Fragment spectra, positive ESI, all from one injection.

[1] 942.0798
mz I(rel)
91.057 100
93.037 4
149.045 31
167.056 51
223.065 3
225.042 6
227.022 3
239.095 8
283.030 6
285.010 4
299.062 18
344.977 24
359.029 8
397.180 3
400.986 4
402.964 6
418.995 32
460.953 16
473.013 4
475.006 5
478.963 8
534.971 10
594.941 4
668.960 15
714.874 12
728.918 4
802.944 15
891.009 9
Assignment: Unassigned. RT 12.4 min.

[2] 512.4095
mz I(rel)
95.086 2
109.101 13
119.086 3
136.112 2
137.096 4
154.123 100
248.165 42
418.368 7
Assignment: The ion is C33H54NO3+. (p = 0.99). RT 12.4 min.
Peak formulas, by exact mass: 418.368: C27H48NO2+; 248.165: C15H22NO2+; 154.123: C9H16NO+; 137.096: C9H13O+; 109.101: C8H13+

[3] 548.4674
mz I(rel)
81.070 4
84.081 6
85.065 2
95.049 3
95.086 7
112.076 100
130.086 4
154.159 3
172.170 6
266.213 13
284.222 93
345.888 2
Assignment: The ion is C34H62NO4+. (p = 0.90). RT 12.5 min.
Peak formulas, by exact mass: 284.222: C16H30NO3+; 172.170: C10H22NO+; 112.076: C6H10NO+; 95.086: C7H11+; 84.081: C5H10N+; 81.070: C6H9+

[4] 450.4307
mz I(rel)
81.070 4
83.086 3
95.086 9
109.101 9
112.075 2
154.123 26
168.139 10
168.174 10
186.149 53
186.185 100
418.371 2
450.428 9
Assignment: The ion is C29H56NO2+. (p = 0.93). RT 12.3 min.
Peak formulas, by exact mass: 450.428: precursor; 186.185: C11H24NO+; 186.149: C10H20NO2+; 168.174: C11H22N+; 168.139: C10H18NO+; 154.123: C9H16NO+; 109.101: C8H13+; 95.086: C7H11+; 81.070: C6H9+

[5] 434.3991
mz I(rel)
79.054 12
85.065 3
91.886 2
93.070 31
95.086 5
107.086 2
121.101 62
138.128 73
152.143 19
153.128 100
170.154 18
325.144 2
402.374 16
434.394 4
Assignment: Ion C28H52NO2+, likely [M+H]+ of C28H51NO2; structure open. (p = 0.78). RT 12.6 min.
Peak formulas, by exact mass: 402.374: C27H48NO+; 170.154: C10H20NO+; 153.128: C10H17O+; 152.143: C10H18N+; 138.128: C9H16N+; 121.101: C9H13+; 95.086: C7H11+; 93.070: C7H9+; 79.054: C6H7+

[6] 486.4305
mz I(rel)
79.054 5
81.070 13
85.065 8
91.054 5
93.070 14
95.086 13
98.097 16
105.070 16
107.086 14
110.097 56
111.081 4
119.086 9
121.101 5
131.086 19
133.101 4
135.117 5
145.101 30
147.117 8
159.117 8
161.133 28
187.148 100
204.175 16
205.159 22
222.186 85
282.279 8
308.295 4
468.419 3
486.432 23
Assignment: The ion is C32H56NO2+. (p = 0.98). RT 12.6 min.
Peak formulas, by exact mass: 486.432: precursor; 282.279: C18H36NO+; 222.186: C14H24NO+; 205.159: C14H21O+; 204.175: C14H22N+; 187.148: C14H19+; 161.133: C12H17+; 159.117: C12H15+; 147.117: C11H15+; 145.101: C11H13+; 135.117: C10H15+; 133.101: C10H13+; 131.086: C10H11+; 121.101: C9H13+; 119.086: C9H11+; 111.081: C7H11O+; 110.097: C7H12N+; 107.086: C8H11+; 105.070: C8H9+; 98.097: C6H12N+; 95.086: C7H11+; 93.070: C7H9+; 91.054: C7H7+; 85.065: C5H9O+; 81.070: C6H9+; 79.054: C6H7+

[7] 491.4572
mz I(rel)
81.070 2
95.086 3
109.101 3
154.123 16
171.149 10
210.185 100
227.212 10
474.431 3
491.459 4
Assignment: The ion is C31H59N2O2+. (p = 0.94). RT 12.5 min.
Peak formulas, by exact mass: 491.459: precursor; 227.212: C13H27N2O+; 210.185: C13H24NO+; 171.149: C9H19N2O+; 154.123: C9H16NO+

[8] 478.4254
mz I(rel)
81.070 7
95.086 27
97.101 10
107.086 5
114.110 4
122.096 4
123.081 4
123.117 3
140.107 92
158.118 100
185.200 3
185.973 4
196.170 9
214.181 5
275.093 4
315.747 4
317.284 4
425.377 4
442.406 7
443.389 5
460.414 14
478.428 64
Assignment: Ion C30H56NO3+, likely [M+H]+ of C30H55NO3; structure open. (p = 0.76). RT 12.5 min.
Peak formulas, by exact mass: 478.428: precursor; 460.414: C30H54NO2+; 443.389: C30H51O2+; 442.406: C30H52NO+; 425.377: C30H49O+; 214.181: C12H24NO2+; 196.170: C12H22NO+; 158.118: C8H16NO2+; 140.107: C8H14NO+; 107.086: C8H11+; 97.101: C7H13+; 95.086: C7H11+; 81.070: C6H9+

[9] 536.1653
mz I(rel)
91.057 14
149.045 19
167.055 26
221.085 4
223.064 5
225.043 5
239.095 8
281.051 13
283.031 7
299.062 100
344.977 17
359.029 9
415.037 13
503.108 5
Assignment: No confident match or formula. RT 12.3 min.

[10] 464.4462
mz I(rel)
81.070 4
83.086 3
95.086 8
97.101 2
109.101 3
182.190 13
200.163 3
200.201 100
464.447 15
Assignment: The ion is C30H58NO2+. (p = 1.00). RT 12.6 min.
Peak formulas, by exact mass: 464.447: precursor; 200.201: C12H26NO+; 182.190: C12H24N+; 95.086: C7H11+

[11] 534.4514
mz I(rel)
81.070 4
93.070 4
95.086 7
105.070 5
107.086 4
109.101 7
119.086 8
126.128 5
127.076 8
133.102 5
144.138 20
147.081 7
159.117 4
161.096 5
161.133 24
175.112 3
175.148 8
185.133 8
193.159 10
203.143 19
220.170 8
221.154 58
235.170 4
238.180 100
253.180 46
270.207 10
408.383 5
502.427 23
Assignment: The ion is C33H60NO4+. (p = 0.98). RT 12.6 min.
Peak formulas, by exact mass: 502.427: C32H56NO3+; 408.383: C26H50NO2+; 270.207: C15H28NO3+; 253.180: C15H25O3+; 238.180: C14H24NO2+; 221.154: C14H21O2+; 220.170: C14H22NO+; 203.143: C14H19O+; 193.159: C13H21O+; 185.133: C14H17+; 175.148: C13H19+; 161.133: C12H17+; 161.096: C11H13O+; 159.117: C12H15+; 147.081: C10H11O+; 144.138: C8H18NO+; 133.102: C10H13+; 127.076: C7H11O2+; 126.128: C8H16N+; 119.086: C9H11+; 109.101: C8H13+; 105.070: C8H9+; 95.086: C7H11+

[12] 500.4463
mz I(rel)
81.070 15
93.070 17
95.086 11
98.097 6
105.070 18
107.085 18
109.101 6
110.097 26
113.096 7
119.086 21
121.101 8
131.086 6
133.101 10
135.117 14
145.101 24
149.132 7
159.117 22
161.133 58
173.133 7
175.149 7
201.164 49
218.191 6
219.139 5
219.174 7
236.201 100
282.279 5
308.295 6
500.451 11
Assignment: The ion is C33H58NO2+. (p = 0.91). RT 12.6 min.
Peak formulas, by exact mass: 500.451: precursor; 308.295: C20H38NO+; 282.279: C18H36NO+; 236.201: C15H26NO+; 219.174: C15H23O+; 219.139: C14H19O2+; 218.191: C15H24N+; 201.164: C15H21+; 175.149: C13H19+; 173.133: C13H17+; 161.133: C12H17+; 159.117: C12H15+; 149.132: C11H17+; 145.101: C11H13+; 135.117: C10H15+; 133.101: C10H13+; 131.086: C10H11+; 121.101: C9H13+; 119.086: C9H11+; 113.096: C7H13O+; 110.097: C7H12N+; 109.101: C8H13+; 107.085: C8H11+; 105.070: C8H9+; 98.097: C6H12N+; 95.086: C7H11+; 93.070: C7H9+; 81.070: C6H9+

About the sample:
Source given for the study: environmental samples
Instrument: Q Exactive
Study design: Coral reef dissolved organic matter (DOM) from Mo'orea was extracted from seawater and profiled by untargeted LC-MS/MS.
Setting: coral reef, Mo'orea
Material: seawater DOM (PPL extract)
Method: Q Exactive LC-MS/MS, PPL extract
Title: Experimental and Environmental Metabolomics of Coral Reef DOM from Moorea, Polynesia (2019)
